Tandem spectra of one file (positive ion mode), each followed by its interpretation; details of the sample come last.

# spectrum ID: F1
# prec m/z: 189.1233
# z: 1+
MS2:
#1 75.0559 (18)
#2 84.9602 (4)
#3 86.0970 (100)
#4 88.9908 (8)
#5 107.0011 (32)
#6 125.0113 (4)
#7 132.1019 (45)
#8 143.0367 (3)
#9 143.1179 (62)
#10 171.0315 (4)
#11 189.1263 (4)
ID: C8H17N2O3+; most likely C8H16N2O3 as [M+H]+. No structure assigned. Class: Carboxylic acids and derivatives. (p = 0.95). Retention time: 110 s.
Peaks:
  143.1179 C7H15N2O+ (loss of CH2O2)
  132.1019 C6H14NO2+ (loss of C2H3NO)
  86.0970 C5H12N+ (loss of C3H5NO3)
  75.0559 C2H7N2O+ (loss of C6H10O2)
Candidates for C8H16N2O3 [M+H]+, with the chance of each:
  Gly-Ile, CCC(C)C(NC(=O)CN)C(=O)O, p=15%
  Gly-Leu, CC(C)CC(NC(=O)CN)C(=O)O, p=12%
  other, p=73%

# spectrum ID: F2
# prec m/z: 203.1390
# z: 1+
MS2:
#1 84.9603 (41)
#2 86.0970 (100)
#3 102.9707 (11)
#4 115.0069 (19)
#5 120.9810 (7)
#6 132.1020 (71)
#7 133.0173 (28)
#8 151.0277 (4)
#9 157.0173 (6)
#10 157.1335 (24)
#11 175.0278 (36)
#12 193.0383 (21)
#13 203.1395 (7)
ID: C9H19N2O3+; most likely C9H18N2O3 as [M+H]+. No structure assigned. Class: Carboxylic acids and derivatives. (p = 0.98). Retention time: 109 s.
Peaks:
  203.1395 C9H19N2O3+ (precursor)
  157.1335 C8H17N2O+ (loss of CH2O2)
  132.1020 C6H14NO2+ (loss of C3H5NO)
  86.0970 C5H12N+ (loss of C4H7NO3)
Candidates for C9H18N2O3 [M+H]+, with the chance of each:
  Ala-Ile, CCC(C)C(NC(=O)C(C)N)C(=O)O, p=38%
  Ala-Leu, CC(C)CC(NC(=O)C(C)N)C(=O)O, p=22%
  other, p=40%

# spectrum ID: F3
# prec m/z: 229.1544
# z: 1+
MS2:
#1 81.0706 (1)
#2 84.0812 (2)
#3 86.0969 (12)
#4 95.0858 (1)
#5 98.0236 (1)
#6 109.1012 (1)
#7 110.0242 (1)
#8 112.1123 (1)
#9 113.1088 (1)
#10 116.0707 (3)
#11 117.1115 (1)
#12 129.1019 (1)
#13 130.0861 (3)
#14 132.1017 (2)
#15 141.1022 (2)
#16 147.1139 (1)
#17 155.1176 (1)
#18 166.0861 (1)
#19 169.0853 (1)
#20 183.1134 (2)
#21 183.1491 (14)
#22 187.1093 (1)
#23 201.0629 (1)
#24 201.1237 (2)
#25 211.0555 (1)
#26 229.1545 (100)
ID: C11H21N2O3+; most likely C11H20N2O3 as [M+H]+. No structure assigned. Class: Carboxylic acids and derivatives. (p = 0.92). Retention time: 132 s.
Peaks:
  229.1545 C11H21N2O3+ (precursor)
  201.1237 C9H17N2O3+ (loss of C2H4)
  183.1491 C10H19N2O+ (loss of CH2O2)
  183.1134 C9H15N2O2+ (loss of C2H6O)
  169.0853 C9H13O3+ (loss of C2H8N2)
  166.0861 C9H12NO2+ (loss of C2H9NO)
  155.1176 C8H15N2O+ (loss of C3H6O2)
  147.1139 C6H15N2O2+ (loss of C5H6O)
  141.1022 C7H13N2O+ (loss of C4H8O2)
  132.1017 C6H14NO2+ (loss of C5H7NO)
  130.0861 C6H12NO2+ (loss of C5H9NO)
  129.1019 C6H13N2O+ (loss of C5H8O2)
  116.0707 C5H10NO2+ (loss of C6H11NO)
  112.1123 C7H14N+ (loss of C4H7NO3)
  110.0242 C5H4NO2+ (loss of C6H17NO)
  109.1012 C8H13+ (loss of C3H8N2O3)
  98.0236 C4H4NO2+ (loss of C7H17NO)
  95.0858 C7H11+ (loss of C4H10N2O3)
  86.0969 C5H12N+ (loss of C6H9NO3)
  84.0812 C5H10N+ (loss of C6H11NO3)
  81.0706 C6H9+ (loss of C5H12N2O3)

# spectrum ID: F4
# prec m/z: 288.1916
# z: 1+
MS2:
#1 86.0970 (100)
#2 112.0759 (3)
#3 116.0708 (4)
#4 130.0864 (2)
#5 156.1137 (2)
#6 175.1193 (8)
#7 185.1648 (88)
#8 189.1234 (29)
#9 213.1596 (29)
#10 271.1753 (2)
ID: C13H26N3O4+; most likely C13H25N3O4 as [M+H]+. No structure assigned. Class: Polypeptides. (p = 1.00). Retention time: 138 s.
Peaks:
  213.1596 C11H21N2O2+ (loss of C2H5NO2)
  189.1234 C8H17N2O3+ (loss of C5H9NO)
  185.1648 C10H21N2O+ (loss of C3H5NO3)
  86.0970 C5H12N+

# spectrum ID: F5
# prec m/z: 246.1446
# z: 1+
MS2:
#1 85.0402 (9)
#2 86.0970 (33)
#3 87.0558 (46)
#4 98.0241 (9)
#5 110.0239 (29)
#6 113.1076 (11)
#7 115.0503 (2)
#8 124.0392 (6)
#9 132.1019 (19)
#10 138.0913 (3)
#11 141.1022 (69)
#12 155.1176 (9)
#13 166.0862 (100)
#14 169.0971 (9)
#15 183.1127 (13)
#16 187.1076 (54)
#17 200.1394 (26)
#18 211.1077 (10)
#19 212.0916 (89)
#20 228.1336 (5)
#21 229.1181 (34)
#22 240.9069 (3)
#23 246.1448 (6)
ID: C10H20N3O4+; most likely C10H19N3O4 as [M+H]+. No structure assigned. Class: Carboxylic acids and derivatives. (p = 0.99). Retention time: 114 s.
Peaks:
  246.1448 C10H20N3O4+ (precursor)
  229.1181 C10H17N2O4+ (loss of NH3)
  228.1336 C10H18N3O3+ (loss of H2O)
  211.1077 C10H15N2O3+ (loss of H2O + NH3)
  200.1394 C9H18N3O2+ (loss of CH2O2)
  187.1076 C8H15N2O3+ (loss of C2H5NO)
  183.1127 C9H15N2O2+ (loss of CH5NO2)
  169.0971 C8H13N2O2+ (loss of C2H7NO2)
  166.0862 C9H12NO2+ (loss of CH8N2O2)
  155.1176 C8H15N2O+ (loss of C2H5NO3)
  141.1022 C7H13N2O+ (loss of C3H7NO3)
  132.1019 C6H14NO2+ (loss of C4H6N2O2)
  124.0392 C6H6NO2+ (loss of C4H14N2O2)
  113.1076 C6H13N2+ (loss of C4H7NO4)
  110.0239 C5H4NO2+ (loss of C5H16N2O2)
  98.0241 C4H4NO2+ (loss of C6H16N2O2)
  87.0558 C3H7N2O+ (loss of C7H13NO3)
  86.0970 C5H12N+ (loss of C5H8N2O4)
  85.0402 C3H5N2O+ (loss of C7H15NO3)
Candidates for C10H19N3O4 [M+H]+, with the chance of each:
  Asparaginyl-Isoleucine, CCC(C)C(NC(=O)C(N)CC(N)=O)C(=O)O, p=18%
  Asn-Leu, CC(C)CC(NC(=O)C(N)CC(N)=O)C(=O)O, p=4%
  other, p=78%

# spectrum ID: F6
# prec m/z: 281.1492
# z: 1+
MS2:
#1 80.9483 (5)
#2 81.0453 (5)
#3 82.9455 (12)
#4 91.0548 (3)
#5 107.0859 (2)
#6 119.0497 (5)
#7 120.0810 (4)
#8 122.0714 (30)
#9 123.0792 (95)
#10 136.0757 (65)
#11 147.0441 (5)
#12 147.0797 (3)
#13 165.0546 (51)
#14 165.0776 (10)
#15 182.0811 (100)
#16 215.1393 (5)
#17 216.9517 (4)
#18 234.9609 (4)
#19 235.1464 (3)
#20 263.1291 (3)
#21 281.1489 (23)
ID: C14H21N2O4+; most likely C14H20N2O4 as [M+H]+. No structure assigned. Class: Carboxylic acids and derivatives. (p = 0.97). Retention time: 122 s.
Peaks:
  281.1489 C14H21N2O4+ (precursor)
  215.1393 C10H19N2O3+ (loss of C4H2O)
  182.0811 C9H12NO3+ (loss of C5H9NO)
  165.0546 C9H9O3+ (loss of C5H12N2O)
  147.0441 C9H7O2+ (loss of C5H14N2O2)
  136.0757 C8H10NO+ (loss of C6H11NO3)
  120.0810 C8H10N+ (loss of C6H11NO4)
  119.0497 C8H7O+ (loss of C6H14N2O3)
  81.0453 C4H5N2+
Candidates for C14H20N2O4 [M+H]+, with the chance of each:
  2-(5-aminopentanoylamino)-3-(4-hydroxyphenyl)propanoic acid, NCCCCC(=O)NC(Cc1ccc(O)cc1)C(=O)O, p=7%
  Val-Tyr, CC(C)C(N)C(=O)NC(Cc1ccc(O)cc1)C(=O)O, p=6%
  other, p=87%

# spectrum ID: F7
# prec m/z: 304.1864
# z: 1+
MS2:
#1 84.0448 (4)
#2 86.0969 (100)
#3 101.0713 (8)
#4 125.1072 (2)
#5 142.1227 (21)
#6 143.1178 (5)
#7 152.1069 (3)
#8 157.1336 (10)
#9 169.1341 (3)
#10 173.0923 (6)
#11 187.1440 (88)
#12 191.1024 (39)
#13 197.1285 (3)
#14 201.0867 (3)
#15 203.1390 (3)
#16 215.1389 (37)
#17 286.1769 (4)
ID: C13H26N3O5+; most likely C13H25N3O5 as [M+H]+. No structure assigned. Class: Polypeptides. (p = 0.97). Retention time: 119 s.
Peaks:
  215.1389 C10H19N2O3+ (loss of C3H7NO2)
  191.1024 C7H15N2O4+ (loss of C6H11NO)
  187.1440 C9H19N2O2+ (loss of C4H7NO3)
  173.0923 C7H13N2O3+ (loss of C6H13NO2)
  157.1336 C8H17N2O+ (loss of C5H9NO4)
  143.1178 C7H15N2O+ (loss of C6H11NO4)
  142.1227 C8H16NO+ (loss of C5H10N2O4)
  101.0713 C4H9N2O+
  86.0969 C5H12N+
Candidates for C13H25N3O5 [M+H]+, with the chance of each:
  Leu-Ala-Thr, CC(C)CC(N)C(=O)NC(C)C(=O)NC(C(=O)O)C(C)O, p=11%
  other, p=89%

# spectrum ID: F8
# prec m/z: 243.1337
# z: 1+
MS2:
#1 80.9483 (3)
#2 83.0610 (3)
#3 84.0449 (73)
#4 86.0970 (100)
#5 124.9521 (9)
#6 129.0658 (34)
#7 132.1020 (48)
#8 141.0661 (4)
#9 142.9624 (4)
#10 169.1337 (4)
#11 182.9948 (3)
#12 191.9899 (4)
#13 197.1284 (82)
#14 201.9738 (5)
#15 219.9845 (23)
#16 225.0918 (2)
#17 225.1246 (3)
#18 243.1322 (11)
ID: The ion is C11H19N2O4+. Class: Carboxylic acids and derivatives. (p = 1.00). Retention time: 114 s.
Peaks:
  243.1322 C11H19N2O4+ (precursor)
  197.1284 C10H17N2O2+ (loss of CH2O2)
  141.0661 C6H9N2O2+ (loss of C5H10O2)
  132.1020 C6H14NO2+ (loss of C5H5NO2)
  129.0658 C5H9N2O2+ (loss of C6H10O2)
  86.0970 C5H12N+ (loss of C6H7NO4)
  84.0449 C4H6NO+ (loss of C7H13NO3)

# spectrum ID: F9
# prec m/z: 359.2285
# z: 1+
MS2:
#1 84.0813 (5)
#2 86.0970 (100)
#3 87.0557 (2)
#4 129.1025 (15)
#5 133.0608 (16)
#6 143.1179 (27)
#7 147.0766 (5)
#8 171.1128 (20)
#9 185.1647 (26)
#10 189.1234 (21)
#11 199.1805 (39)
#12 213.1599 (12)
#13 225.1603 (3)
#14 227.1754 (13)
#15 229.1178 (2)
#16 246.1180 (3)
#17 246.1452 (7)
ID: C16H31N4O5+; most likely C16H30N4O5 as [M+H]+. No structure assigned. Class: Polypeptides. (p = 0.98). Retention time: 146 s.
Peaks:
  246.1452 C10H20N3O4+ (loss of C6H11NO)
  227.1754 C12H23N2O2+ (loss of C4H8N2O3)
  213.1599 C11H21N2O2+ (loss of C5H10N2O3)
  199.1805 C11H23N2O+ (loss of C5H8N2O4)
  189.1234 C8H17N2O3+ (loss of C8H14N2O2)
  185.1647 C10H21N2O+ (loss of C6H10N2O4)
  171.1128 C8H15N2O2+ (loss of C8H16N2O3)
  147.0766 C5H11N2O3+
  143.1179 C7H15N2O+
  133.0608 C4H9N2O3+
  129.1025 C6H13N2O+
  86.0970 C5H12N+
  84.0813 C5H10N+

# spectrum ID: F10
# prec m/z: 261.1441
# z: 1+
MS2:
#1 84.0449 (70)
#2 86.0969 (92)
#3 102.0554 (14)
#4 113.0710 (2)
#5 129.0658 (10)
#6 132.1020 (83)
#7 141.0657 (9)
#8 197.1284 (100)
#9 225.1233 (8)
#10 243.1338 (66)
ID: C11H21N2O5+; most likely C11H20N2O5 as [M+H]+. No structure assigned. Class: Carboxylic acids and derivatives. (p = 0.98). Retention time: 130 s.
Peaks:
  243.1338 C11H19N2O4+ (loss of H2O)
  225.1233 C11H17N2O3+ (loss of 2 H2O)
  197.1284 C10H17N2O2+ (loss of CH2O2 + H2O)
  141.0657 C6H9N2O2+ (loss of C5H12O3)
  132.1020 C6H14NO2+ (loss of C5H7NO3)
  129.0658 C5H9N2O2+ (loss of C6H12O3)
  102.0554 C4H8NO2+ (loss of C7H13NO3)
  86.0969 C5H12N+ (loss of C6H9NO5)
  84.0449 C4H6NO+ (loss of C7H15NO4)
Candidates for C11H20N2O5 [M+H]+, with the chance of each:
  Glu-Leu, CC(C)CC(NC(=O)C(N)CCC(=O)O)C(=O)O, p=50%
  glutamylisoleucine, CCC(C)C(NC(=O)C(N)CCC(=O)O)C(=O)O, p=4%
  other, p=46%

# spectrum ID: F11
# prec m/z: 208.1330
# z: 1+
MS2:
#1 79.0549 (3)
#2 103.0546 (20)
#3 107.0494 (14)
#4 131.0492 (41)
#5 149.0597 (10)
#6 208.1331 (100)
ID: The ion is C12H18NO2+. (p = 1.00). Retention time: 124 s.
Peaks:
  208.1331 C12H18NO2+ (precursor)
  149.0597 C9H9O2+ (loss of C3H9N)
  131.0492 C9H7O+ (loss of C3H11NO)
  107.0494 C7H7O+ (loss of C5H11NO)
  103.0546 C8H7+ (loss of C4H11NO2)
  79.0549 C6H7+ (loss of C6H11NO2)

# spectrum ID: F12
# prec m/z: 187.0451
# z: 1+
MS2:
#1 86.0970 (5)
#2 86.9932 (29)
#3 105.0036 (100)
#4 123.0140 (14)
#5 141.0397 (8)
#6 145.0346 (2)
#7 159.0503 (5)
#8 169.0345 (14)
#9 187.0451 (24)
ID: No confident match or formula. Retention time: 110 s.

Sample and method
Source given for the study: environmental samples
MS platform: Q Exactive
Preparation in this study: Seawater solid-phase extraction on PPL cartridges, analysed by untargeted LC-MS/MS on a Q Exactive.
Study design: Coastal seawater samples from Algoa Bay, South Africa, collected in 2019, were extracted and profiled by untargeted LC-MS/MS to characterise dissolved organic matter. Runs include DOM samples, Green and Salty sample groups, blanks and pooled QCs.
Extract: PPL solid-phase extraction
Material: coastal sea water DOM
Project: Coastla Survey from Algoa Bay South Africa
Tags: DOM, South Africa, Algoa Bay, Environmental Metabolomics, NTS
